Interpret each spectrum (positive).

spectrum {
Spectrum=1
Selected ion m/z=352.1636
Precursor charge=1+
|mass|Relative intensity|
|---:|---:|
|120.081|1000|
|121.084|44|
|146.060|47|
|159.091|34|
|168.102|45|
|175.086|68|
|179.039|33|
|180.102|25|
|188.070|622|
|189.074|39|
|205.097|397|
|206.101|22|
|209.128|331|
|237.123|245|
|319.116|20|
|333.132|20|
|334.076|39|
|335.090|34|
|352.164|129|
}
[M+H]+ of C20H21N3O3. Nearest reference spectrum H-phe-trp-oh, NC(Cc1ccccc1)C(=O)NC(Cc1c[nH]c2ccccc12)C(=O)O; the fit is partial, so an isomer is as likely. Observed at 3.4 min.
Assigned peaks: 352.164 C20H22N3O3+ precursor; 205.097 C11H13N2O2+; 188.070 C11H10NO2+; 175.086 C10H11N2O+; 159.091 C10H11N2+; 146.060 C9H8NO+; 120.081 C8H10N+

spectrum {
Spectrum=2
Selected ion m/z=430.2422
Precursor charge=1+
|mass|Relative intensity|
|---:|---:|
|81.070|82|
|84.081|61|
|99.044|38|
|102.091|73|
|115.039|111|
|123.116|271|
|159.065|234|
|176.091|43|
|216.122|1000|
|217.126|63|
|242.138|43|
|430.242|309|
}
Composition C21H36NO8+; not identified further. Estimated probability 0.99. Observed at 3.4 min.
Assigned peaks: 430.242 C21H36NO8+ precursor; 242.138 C12H20NO4+; 216.122 C10H18NO4+; 176.091 C7H14NO4+; 159.065 C7H11O4+; 123.116 C9H15+; 115.039 C5H7O3+; 102.091 C5H12NO+; 84.081 C5H10N+; 81.070 C6H9+

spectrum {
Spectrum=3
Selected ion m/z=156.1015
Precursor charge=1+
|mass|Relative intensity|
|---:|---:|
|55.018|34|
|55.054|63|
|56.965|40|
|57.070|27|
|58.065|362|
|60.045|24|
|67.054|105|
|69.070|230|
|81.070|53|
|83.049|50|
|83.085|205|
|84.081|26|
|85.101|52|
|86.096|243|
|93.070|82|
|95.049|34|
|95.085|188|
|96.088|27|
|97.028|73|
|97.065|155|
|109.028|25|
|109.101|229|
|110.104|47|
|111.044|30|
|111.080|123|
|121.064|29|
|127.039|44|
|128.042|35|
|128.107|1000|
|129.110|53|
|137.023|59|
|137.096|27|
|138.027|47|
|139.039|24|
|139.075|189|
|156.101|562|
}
Tentative: Bemegride (C8H13NO2, [M+H]+), CCC1(C)CC(=O)NC(=O)C1, or a close isomer. Observed at 3.4 min.
Assigned peaks: 156.101 C8H14NO2+ precursor; 139.075 C8H11O2+; 128.107 C7H14NO+; 111.080 C7H11O+; 97.065 C6H9O+; 93.070 C7H9+; 86.096 C5H12N+; 85.101 C6H13+; 83.085 C6H11+; 69.070 C5H9+; 67.054 C5H7+; 57.070 C4H9+; 55.054 C4H7+; 55.018 C3H3O+

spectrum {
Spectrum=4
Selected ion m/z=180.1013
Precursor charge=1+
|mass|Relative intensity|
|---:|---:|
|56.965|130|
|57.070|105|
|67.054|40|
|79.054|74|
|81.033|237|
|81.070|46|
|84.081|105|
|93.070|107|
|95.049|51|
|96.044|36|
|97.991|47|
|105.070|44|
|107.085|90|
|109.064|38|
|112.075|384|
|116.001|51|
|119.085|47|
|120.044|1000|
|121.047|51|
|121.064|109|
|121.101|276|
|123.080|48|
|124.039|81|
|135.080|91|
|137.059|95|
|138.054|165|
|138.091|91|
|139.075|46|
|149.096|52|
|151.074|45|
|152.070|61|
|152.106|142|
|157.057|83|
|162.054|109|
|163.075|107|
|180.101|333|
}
Composition C10H14NO2+; not identified further. Estimated probability 1.00. Observed at 3.4 min.
Assigned peaks: 180.101 C10H14NO2+ precursor; 163.075 C10H11O2+; 152.106 C9H14NO+; 152.070 C8H10NO2+; 151.074 C9H11O2+; 139.075 C8H11O2+; 138.091 C8H12NO+; 138.054 C7H8NO2+; 137.059 C8H9O2+; 135.080 C9H11O+; 124.039 C6H6NO2+; 123.080 C8H11O+; 121.064 C8H9O+; 120.044 C7H6NO+; 119.085 C9H11+; 112.075 C6H10NO+; 107.085 C8H11+; 105.070 C8H9+; 95.049 C6H7O+; 93.070 C7H9+; 84.081 C5H10N+; 81.070 C6H9+; 81.033 C5H5O+; 79.054 C6H7+; 57.070 C4H9+

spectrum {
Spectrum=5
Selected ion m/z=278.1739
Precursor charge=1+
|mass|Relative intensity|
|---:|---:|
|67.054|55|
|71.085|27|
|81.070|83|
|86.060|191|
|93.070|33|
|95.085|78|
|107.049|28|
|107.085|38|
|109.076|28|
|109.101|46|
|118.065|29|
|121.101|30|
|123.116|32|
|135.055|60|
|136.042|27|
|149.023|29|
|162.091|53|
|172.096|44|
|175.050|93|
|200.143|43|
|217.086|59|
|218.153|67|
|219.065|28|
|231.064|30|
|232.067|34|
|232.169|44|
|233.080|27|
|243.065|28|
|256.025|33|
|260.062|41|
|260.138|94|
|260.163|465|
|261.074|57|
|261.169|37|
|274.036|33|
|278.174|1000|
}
Ion formula probably C16H24NO3+. Estimated probability 0.76. Observed at 3.4 min.
Assigned peaks: 278.174 C16H24NO3+ precursor; 260.163 C16H22NO2+; 232.169 C15H22NO+; 218.153 C14H20NO+; 200.143 C14H18N+; 172.096 C8H14NO3+; 162.091 C10H12NO+; 149.023 C8H5O3+; 123.116 C9H15+; 118.065 C8H8N+; 109.101 C8H13+; 107.085 C8H11+; 107.049 C7H7O+; 95.085 C7H11+; 93.070 C7H9+; 86.060 C4H8NO+; 81.070 C6H9+; 71.085 C5H11+; 67.054 C5H7+

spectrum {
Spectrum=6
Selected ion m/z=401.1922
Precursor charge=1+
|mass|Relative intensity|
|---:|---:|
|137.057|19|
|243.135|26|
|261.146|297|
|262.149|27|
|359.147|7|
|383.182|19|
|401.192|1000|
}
Ion C21H30NaO6+, likely [M+Na]+ of C21H30O6; structure open. Estimated probability 0.97. Observed at 3.4 min.
Chance of each structure for C21H30O6 [M+Na]+: CC1CC(=O)C2=C(O1)OC1(C)CCC3(O)C(C)(C)C(O)CC(=O)C3(C)C1C2 0.07; C=CC1(C)C2CC3=C(OC(C)CC3=O)OC2(C)CCC1(O)C(C)(C)C(=O)O 0.04; CC1CC(=O)C2=C(O1)OC1(C)C(O)CC3C(C)(C)C(O)CC(=O)C3(C)C1C2 0.03; none of these 0.86
Assigned peaks: 401.192 C21H30NaO6+ precursor; 383.182 C21H28NaO5+; 261.146 C14H22NaO3+; 243.135 C14H20NaO2+; 137.057 C6H10NaO2+

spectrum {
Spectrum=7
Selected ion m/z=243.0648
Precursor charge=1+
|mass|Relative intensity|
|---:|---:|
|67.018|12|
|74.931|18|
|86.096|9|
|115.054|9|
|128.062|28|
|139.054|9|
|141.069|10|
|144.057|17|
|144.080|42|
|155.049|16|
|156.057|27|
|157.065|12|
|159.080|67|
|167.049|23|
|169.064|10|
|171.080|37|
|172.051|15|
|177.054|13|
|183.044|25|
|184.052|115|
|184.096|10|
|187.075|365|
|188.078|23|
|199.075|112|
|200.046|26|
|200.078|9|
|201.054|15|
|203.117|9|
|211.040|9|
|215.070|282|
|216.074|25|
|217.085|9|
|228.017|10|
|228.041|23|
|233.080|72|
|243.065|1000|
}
Composition C14H11O4+; not identified further. Estimated probability 1.00. Observed at 3.5 min.
Assigned peaks: 243.065 C14H11O4+ precursor; 215.070 C13H11O3+; 199.075 C13H11O2+; 187.075 C12H11O2+; 184.052 C12H8O2+•; 183.044 C12H7O2+; 171.080 C12H11O+; 167.049 C12H7O+; 159.080 C11H11O+; 155.049 C11H7O+

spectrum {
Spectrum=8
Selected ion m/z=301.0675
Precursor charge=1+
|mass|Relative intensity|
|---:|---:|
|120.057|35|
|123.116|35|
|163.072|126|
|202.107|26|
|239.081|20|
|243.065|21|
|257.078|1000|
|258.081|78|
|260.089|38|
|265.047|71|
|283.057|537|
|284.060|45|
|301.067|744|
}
Ion C14H14NaO6+, likely [M+Na]+ of C14H14O6; structure open. Estimated probability 0.96. Observed at 3.5 min.
Chance of each structure for C14H14O6 [M+Na]+: Alternarienonic acid, COc1cc(O)c(C(=O)O)c(C2=C(C)CC(O)C2=O)c1 0.12; COc1cc(O)c2c(c1)C(C(=O)O)=C(C)CC(O)C2=O 0.03; none of these 0.85
Assigned peaks: 301.067 C14H14NaO6+ precursor; 283.057 C14H12NaO5+; 257.078 C13H14NaO4+

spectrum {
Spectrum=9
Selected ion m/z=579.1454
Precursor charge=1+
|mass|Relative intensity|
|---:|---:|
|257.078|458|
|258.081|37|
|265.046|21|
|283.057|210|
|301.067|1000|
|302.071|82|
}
Composition C28H28NaO12+; not identified further. Estimated probability 0.97. Observed at 3.5 min.
Assigned peaks: 301.067 C14H14NaO6+; 283.057 C14H12NaO5+; 257.078 C13H14NaO4+

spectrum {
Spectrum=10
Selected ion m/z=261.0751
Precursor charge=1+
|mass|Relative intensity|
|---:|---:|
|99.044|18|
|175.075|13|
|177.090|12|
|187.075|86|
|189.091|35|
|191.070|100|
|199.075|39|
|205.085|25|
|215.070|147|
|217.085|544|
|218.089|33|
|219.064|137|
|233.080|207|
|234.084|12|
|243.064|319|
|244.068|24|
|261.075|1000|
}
Composition C14H13O5+; not identified further. Estimated probability 1.00. Observed at 3.6 min.
Assigned peaks: 261.075 C14H13O5+ precursor; 243.064 C14H11O4+; 233.080 C13H13O4+; 219.064 C12H11O4+; 217.085 C13H13O3+; 215.070 C13H11O3+; 205.085 C12H13O3+; 199.075 C13H11O2+; 191.070 C11H11O3+; 189.091 C12H13O2+; 187.075 C12H11O2+

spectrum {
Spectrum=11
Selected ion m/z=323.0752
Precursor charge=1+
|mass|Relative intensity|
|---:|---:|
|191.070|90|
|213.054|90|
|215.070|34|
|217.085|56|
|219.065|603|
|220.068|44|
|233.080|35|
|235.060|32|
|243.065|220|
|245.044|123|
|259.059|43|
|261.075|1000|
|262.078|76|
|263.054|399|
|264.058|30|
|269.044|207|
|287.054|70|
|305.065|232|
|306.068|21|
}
Composition C15H15O8+; not identified further. Estimated probability 1.00. Observed at 3.6 min.
Assigned peaks: 305.065 C15H13O7+; 287.054 C15H11O6+; 269.044 C15H9O5+; 263.054 C13H11O6+; 261.075 C14H13O5+; 259.059 C14H11O5+; 245.044 C13H9O5+; 243.065 C14H11O4+; 219.065 C12H11O4+; 217.085 C13H13O3+; 213.054 C13H9O3+; 191.070 C11H11O3+

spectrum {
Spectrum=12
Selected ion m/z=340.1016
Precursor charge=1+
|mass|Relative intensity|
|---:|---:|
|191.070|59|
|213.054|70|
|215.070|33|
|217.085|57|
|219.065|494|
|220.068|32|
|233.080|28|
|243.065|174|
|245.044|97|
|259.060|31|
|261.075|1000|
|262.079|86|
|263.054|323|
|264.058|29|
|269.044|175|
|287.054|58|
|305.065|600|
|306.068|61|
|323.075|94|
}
Composition C15H18NO8+; not identified further. Estimated probability 1.00. Observed at 3.6 min.
Assigned peaks: 323.075 C15H15O8+; 305.065 C15H13O7+; 287.054 C15H11O6+; 269.044 C15H9O5+; 263.054 C13H11O6+; 261.075 C14H13O5+; 245.044 C13H9O5+; 243.065 C14H11O4+; 219.065 C12H11O4+; 217.085 C13H13O3+; 213.054 C13H9O3+; 191.070 C11H11O3+

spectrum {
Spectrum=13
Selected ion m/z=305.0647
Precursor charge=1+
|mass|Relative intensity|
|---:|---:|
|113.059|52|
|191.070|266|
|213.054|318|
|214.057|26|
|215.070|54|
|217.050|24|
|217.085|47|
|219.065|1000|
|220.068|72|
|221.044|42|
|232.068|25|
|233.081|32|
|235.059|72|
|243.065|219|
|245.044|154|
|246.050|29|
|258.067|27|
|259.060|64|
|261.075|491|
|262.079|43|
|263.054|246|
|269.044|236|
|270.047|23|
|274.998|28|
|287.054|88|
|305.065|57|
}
Composition C15H13O7+; not identified further. Estimated probability 1.00. Observed at 3.6 min.
Assigned peaks: 305.065 C15H13O7+ precursor; 287.054 C15H11O6+; 269.044 C15H9O5+; 263.054 C13H11O6+; 261.075 C14H13O5+; 259.060 C14H11O5+; 245.044 C13H9O5+; 243.065 C14H11O4+; 235.059 C12H11O5+; 221.044 C11H9O5+; 219.065 C12H11O4+; 217.085 C13H13O3+; 215.070 C13H11O3+; 213.054 C13H9O3+; 191.070 C11H11O3+

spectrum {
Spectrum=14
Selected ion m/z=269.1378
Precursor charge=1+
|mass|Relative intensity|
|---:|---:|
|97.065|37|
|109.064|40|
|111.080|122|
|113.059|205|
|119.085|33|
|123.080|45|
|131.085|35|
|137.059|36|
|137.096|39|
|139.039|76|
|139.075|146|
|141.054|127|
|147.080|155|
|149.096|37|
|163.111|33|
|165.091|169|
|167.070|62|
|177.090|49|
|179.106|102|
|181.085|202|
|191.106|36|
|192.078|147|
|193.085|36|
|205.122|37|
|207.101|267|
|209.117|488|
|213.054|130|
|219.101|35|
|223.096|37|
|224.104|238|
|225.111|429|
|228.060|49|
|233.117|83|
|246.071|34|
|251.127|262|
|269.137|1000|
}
Composition C14H21O5+; not identified further. Estimated probability 1.00. Observed at 3.6 min.
Assigned peaks: 269.137 C14H21O5+ precursor; 251.127 C14H19O4+; 233.117 C14H17O3+; 225.111 C12H17O4+; 224.104 C12H16O4+•; 223.096 C12H15O4+; 219.101 C13H15O3+; 209.117 C12H17O3+; 207.101 C12H15O3+; 205.122 C13H17O2+; 193.085 C11H13O3+; 192.078 C11H12O3+•; 191.106 C12H15O2+; 181.085 C10H13O3+; 179.106 C11H15O2+; 177.090 C11H13O2+; 167.070 C9H11O3+; 165.091 C10H13O2+; 163.111 C11H15O+; 149.096 C10H13O+; 147.080 C10H11O+; 141.054 C7H9O3+; 139.075 C8H11O2+; 139.039 C7H7O3+; 137.096 C9H13O+; 137.059 C8H9O2+; 131.085 C10H11+; 123.080 C8H11O+; 119.085 C9H11+; 113.059 C6H9O2+; 111.080 C7H11O+; 109.064 C7H9O+; 97.065 C6H9O+

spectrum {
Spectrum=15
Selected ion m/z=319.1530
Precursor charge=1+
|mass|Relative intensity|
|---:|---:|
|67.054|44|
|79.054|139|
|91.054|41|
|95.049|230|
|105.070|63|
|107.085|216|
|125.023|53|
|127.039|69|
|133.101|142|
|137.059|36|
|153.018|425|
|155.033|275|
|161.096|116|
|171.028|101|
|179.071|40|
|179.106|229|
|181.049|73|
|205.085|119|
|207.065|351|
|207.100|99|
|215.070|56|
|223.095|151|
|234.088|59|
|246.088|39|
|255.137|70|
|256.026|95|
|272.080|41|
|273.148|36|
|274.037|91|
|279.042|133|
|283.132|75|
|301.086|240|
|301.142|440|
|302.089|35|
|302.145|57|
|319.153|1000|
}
Composition C18H23O5+; not identified further. Estimated probability 1.00. Observed at 3.6 min.
Assigned peaks: 319.153 C18H23O5+ precursor; 301.142 C18H21O4+; 283.132 C18H19O3+; 273.148 C17H21O3+; 255.137 C17H19O2+; 234.088 C13H14O4+•; 215.070 C13H11O3+; 207.100 C12H15O3+; 207.065 C11H11O4+; 205.085 C12H13O3+; 181.049 C9H9O4+; 179.106 C11H15O2+; 179.071 C10H11O3+; 171.028 C7H7O5+; 161.096 C11H13O+; 155.033 C7H7O4+; 153.018 C7H5O4+; 137.059 C8H9O2+; 133.101 C10H13+; 127.039 C6H7O3+; 125.023 C6H5O3+; 107.085 C8H11+; 105.070 C8H9+; 95.049 C6H7O+; 91.054 C7H7+; 79.054 C6H7+; 67.054 C5H7+

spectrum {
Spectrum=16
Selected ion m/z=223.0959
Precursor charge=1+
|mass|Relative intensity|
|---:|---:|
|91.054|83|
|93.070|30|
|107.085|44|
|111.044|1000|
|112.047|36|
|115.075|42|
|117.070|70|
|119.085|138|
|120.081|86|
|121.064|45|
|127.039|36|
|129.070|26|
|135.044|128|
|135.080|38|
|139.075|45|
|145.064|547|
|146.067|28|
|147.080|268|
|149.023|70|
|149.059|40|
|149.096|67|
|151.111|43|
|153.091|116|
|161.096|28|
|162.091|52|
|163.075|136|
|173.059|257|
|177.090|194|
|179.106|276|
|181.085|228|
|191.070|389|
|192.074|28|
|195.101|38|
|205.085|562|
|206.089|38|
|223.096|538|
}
Composition C12H15O4+; not identified further. Estimated probability 1.00. Observed at 3.6 min.
Assigned peaks: 223.096 C12H15O4+ precursor; 205.085 C12H13O3+; 191.070 C11H11O3+; 181.085 C10H13O3+; 179.106 C11H15O2+; 177.090 C11H13O2+; 173.059 C11H9O2+; 163.075 C10H11O2+; 153.091 C9H13O2+; 151.111 C10H15O+; 149.096 C10H13O+; 149.023 C8H5O3+; 147.080 C10H11O+; 145.064 C10H9O+; 139.075 C8H11O2+; 135.044 C8H7O2+; 121.064 C8H9O+; 119.085 C9H11+; 117.070 C9H9+; 115.075 C6H11O2+; 111.044 C6H7O2+; 107.085 C8H11+; 91.054 C7H7+

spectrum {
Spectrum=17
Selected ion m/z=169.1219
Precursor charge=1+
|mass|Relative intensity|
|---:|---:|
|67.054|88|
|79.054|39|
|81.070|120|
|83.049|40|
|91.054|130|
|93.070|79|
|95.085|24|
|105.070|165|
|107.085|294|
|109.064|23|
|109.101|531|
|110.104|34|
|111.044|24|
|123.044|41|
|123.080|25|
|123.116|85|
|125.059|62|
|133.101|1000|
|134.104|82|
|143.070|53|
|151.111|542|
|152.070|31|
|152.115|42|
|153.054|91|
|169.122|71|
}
Composition C10H17O2+; not identified further. Estimated probability 1.00. Observed at 3.6 min.
Assigned peaks: 169.122 C10H17O2+ precursor; 151.111 C10H15O+; 133.101 C10H13+; 125.059 C7H9O2+; 123.116 C9H15+; 109.101 C8H13+; 107.085 C8H11+; 105.070 C8H9+; 93.070 C7H9+; 91.054 C7H7+; 81.070 C6H9+; 67.054 C5H7+

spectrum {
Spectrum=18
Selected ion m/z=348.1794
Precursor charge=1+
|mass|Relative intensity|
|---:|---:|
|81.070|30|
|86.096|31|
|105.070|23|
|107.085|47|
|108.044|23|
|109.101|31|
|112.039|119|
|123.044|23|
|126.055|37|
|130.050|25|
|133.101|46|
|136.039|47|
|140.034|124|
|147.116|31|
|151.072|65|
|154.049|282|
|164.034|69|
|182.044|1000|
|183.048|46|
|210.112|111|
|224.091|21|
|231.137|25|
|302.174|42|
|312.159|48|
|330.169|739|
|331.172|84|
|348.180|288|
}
Ion C19H26NO5+, likely [M+H]+ of C19H25NO5; structure open. Estimated probability 0.98. Observed at 3.6 min.
Assigned peaks: 348.180 C19H26NO5+ precursor; 330.169 C19H24NO4+; 312.159 C19H22NO3+; 302.174 C18H24NO3+; 210.112 C11H16NO3+; 182.044 C8H8NO4+; 164.034 C8H6NO3+; 154.049 C7H8NO3+; 140.034 C6H6NO3+; 136.039 C7H6NO2+; 133.101 C10H13+; 112.039 C5H6NO2+; 107.085 C8H11+

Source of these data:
Species: Alternaria
Acquired on: Q Exactive
Study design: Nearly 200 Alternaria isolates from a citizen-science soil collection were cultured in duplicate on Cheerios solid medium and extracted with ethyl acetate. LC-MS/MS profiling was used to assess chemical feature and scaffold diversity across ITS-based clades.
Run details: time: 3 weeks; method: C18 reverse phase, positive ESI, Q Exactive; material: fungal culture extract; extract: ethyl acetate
Study: Chemical and Genetic Fungal Diversity
